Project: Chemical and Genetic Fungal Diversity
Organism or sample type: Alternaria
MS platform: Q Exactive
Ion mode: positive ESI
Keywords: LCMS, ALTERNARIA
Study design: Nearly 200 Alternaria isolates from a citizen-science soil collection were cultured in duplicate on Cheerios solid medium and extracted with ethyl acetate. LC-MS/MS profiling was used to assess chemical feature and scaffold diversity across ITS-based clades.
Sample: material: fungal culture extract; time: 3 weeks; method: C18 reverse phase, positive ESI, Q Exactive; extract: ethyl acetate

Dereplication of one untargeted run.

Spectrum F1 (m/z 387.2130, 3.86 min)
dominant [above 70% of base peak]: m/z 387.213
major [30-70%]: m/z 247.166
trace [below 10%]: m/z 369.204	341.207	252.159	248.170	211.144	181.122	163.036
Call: Likely formula C21H32O5 ([M+Na]+, ion C21H32NaO5+). (p = 0.95).
Chance of each structure for C21H32O5 [M+Na]+: 0.21 Talarolutin B, CC1CC(=O)C2=C(O1)OC1(C)CCC3C(C)(C)C(O)CC(O)C3(C)C1C2 | 0.11 Tricycloalternarene 6a, CC(CCC(O)C(C)(C)O)C1=CCC2(C)OC3=C(CC12)C(=O)CCC3O | 0.11 Tricycloalternarene E, CC(CO)CCCC(C)C1=CCC2(C)OC3=C(CC12O)C(=O)C(O)CC3 | 0.08 Tricycloalternarene 6b, CC(CCC(O)C(C)(C)O)C1=CCC2(C)OC3=C(CC12)C(=O)C(O)CC3 | 0.49 none of these

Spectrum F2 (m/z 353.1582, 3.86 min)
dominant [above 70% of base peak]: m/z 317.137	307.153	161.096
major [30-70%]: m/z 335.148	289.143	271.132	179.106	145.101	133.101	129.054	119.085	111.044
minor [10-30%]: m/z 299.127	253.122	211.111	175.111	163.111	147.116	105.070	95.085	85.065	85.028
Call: Likely formula C18H24O7 ([M+H]+, ion C18H25O7+). (p = 0.84)

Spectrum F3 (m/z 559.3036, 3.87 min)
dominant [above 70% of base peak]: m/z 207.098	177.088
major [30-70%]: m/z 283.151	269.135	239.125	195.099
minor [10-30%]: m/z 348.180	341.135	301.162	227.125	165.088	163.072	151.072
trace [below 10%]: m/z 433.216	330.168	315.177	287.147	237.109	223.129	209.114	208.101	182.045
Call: No annotation.

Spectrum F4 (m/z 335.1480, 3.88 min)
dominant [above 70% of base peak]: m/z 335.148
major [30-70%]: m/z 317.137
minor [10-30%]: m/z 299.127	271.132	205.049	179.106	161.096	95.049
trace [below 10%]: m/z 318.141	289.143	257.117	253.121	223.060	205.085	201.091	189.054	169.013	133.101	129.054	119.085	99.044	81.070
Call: Ion formula C18H23O6+; adduct and structure open. (p = 0.98)

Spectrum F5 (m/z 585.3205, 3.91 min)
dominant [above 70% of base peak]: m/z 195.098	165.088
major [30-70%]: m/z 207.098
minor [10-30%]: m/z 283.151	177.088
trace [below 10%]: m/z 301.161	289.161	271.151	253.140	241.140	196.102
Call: Unassigned.

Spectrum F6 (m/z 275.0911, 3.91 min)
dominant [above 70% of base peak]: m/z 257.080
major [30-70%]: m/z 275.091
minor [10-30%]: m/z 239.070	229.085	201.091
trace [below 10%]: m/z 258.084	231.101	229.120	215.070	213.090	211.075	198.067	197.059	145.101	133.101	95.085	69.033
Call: Ion formula C15H15O5+; adduct and structure open. Likely class: Benzopyrans. (p = 1.00)

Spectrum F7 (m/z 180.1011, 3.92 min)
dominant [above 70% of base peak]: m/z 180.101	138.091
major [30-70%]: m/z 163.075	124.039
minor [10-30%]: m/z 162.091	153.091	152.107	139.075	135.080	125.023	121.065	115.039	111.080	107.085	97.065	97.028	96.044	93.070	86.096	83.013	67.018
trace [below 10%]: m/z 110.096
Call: Tentative composition C10H14NO2+. (p = 0.87)

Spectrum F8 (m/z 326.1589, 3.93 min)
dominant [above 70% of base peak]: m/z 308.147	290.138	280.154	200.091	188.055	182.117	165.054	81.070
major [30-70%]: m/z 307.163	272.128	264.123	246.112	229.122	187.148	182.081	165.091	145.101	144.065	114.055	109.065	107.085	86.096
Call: Likely formula C16H23NO6 ([M+H]+, ion C16H24NO6+). (p = 0.93)

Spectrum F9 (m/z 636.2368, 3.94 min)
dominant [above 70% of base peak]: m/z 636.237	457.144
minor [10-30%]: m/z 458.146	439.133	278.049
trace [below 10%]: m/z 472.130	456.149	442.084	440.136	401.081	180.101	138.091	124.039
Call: No annotation.

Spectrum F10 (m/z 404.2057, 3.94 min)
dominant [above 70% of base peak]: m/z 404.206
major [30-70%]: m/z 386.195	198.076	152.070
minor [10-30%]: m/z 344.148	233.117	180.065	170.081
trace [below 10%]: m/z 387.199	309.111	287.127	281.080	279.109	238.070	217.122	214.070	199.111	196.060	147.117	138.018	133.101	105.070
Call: Likely formula C22H29NO6 ([M+H]+, ion C22H30NO6+). (p = 0.95)

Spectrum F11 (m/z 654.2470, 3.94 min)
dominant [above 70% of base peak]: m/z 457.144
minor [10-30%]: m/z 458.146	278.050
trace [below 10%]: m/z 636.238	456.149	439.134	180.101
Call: Ion C28H35F3N7O8+; neutral C28H34F3N7O8, RDBE 14; structure open.

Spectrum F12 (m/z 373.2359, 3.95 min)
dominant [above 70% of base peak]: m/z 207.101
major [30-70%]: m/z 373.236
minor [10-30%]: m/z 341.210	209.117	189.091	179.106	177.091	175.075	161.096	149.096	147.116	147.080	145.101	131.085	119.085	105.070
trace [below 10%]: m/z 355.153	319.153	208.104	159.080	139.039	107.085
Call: Formula only (level 4): ion C23H33O4+; adduct uncertain.

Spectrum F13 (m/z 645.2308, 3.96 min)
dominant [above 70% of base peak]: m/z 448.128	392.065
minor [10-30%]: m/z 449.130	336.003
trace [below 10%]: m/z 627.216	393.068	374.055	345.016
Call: Not annotated.

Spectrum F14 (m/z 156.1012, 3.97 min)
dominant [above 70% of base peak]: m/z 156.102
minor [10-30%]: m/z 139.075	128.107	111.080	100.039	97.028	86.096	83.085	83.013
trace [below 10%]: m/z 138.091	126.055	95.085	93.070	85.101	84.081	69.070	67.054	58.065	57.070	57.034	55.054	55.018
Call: Likely formula C8H13NO2 ([M+H]+, ion C8H14NO2+). (p = 0.96).
Chance of each structure for C8H13NO2 [M+H]+: 0.09 2-butan-2-yl-3-hydroxy-1,2-dihydropyrrol-5-one, CCC(C)C1NC(=O)C=C1O | 0.04 3-hydroxy-2-(2-methylpropyl)-1,2-dihydropyrrol-5-one, CC(C)CC1NC(=O)C=C1O | 0.87 none of these

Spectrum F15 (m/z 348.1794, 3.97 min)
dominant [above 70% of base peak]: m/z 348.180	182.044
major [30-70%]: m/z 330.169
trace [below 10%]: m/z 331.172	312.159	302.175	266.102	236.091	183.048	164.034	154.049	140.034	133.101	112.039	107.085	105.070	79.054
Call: Likely formula C19H25NO5 ([M+H]+, ion C19H26NO5+). (p = 0.98)

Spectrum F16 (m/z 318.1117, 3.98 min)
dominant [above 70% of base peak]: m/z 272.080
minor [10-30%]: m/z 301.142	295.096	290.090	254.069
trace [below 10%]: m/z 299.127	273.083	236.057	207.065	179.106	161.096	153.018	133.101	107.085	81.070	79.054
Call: No annotation.

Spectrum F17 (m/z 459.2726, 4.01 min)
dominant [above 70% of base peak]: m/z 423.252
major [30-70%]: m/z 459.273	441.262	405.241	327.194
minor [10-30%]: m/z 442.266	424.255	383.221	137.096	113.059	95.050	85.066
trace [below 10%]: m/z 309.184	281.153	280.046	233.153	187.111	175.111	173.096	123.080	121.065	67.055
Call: Ion formula C27H39O6+; adduct and structure open. Likely class: Steroids and steroid derivatives. (p = 0.99)

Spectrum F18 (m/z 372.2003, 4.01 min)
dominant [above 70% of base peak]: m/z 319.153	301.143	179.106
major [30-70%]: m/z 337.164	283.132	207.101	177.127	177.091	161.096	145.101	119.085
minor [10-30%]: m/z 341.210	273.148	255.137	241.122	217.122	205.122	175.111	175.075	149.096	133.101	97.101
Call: Likely formula C18H26O7 ([M+NH4]+, ion C18H30NO7+). (p = 0.94)

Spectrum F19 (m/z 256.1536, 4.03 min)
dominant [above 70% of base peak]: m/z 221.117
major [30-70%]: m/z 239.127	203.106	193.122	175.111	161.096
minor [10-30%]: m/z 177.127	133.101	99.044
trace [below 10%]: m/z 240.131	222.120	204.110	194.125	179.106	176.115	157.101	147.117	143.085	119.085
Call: Likely formula C13H18O4 ([M+NH4]+, ion C13H22NO4+). (p = 0.99).
Chance of each structure for C13H18O4 [M+NH4]+: 0.06 CC12CCC(O)(CC=CC3CC(=O)OC3C1)O2 | 0.05 CC12CCC(=O)C(CCC(=O)O)C1CCC2=O | 0.89 none of these

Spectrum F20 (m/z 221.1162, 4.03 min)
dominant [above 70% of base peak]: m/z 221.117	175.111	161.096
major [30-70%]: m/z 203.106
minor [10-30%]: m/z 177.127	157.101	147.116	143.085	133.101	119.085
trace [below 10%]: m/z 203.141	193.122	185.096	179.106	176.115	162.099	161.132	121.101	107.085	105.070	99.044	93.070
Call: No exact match. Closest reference: Terrecyclic Acid, C=C1C(=O)CC2C3CCC(C(=O)O)C12CC3(C)C ([M+H]+ 249.1485), shifted by -28.0313 (-C2H4). Likely C13H16O3, observed as [M+H]+. The link is tentative. Co-elutes with F19, which gives this ion as a fragment: possibly formed in the source.

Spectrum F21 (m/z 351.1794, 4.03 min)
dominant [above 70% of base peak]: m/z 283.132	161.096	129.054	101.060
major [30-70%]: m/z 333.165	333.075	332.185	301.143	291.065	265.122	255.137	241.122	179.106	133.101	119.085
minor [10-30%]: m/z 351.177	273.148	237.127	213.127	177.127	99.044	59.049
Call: Ion formula C19H27O6+; adduct and structure open. (p = 0.99)

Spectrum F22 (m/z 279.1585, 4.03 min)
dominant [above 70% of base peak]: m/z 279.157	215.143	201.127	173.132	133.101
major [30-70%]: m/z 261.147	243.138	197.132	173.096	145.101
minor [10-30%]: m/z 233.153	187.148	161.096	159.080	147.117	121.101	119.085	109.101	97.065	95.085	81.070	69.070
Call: Level 3: related to the [M+H]+ ion of Damsin, C=C1C(=O)OC2C1CCC(C)C1CCC(=O)C12C, with +CH2O (+30.0106 Da). That gives C16H22O4 ([M+H]+). Treat the relationship as a lead only.

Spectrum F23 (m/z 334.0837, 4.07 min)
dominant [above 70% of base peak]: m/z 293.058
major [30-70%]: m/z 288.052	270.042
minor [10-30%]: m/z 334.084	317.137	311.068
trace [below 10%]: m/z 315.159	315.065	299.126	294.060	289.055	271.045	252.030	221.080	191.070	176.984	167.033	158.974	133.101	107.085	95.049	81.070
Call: Not annotated.

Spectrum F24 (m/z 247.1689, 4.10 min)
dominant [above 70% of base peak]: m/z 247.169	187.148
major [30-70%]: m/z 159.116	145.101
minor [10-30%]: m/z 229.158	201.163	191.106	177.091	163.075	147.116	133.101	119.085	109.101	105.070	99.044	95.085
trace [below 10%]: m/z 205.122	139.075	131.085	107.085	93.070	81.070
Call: Ion formula C16H23O2+; adduct and structure open. (p = 1.00)

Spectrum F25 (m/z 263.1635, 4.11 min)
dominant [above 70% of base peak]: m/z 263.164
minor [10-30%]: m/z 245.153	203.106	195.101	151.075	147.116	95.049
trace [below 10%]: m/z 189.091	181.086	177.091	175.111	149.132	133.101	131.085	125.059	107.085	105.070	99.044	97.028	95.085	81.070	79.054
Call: Likely formula C16H22O3 ([M+H]+, ion C16H23O3+). (p = 0.86)
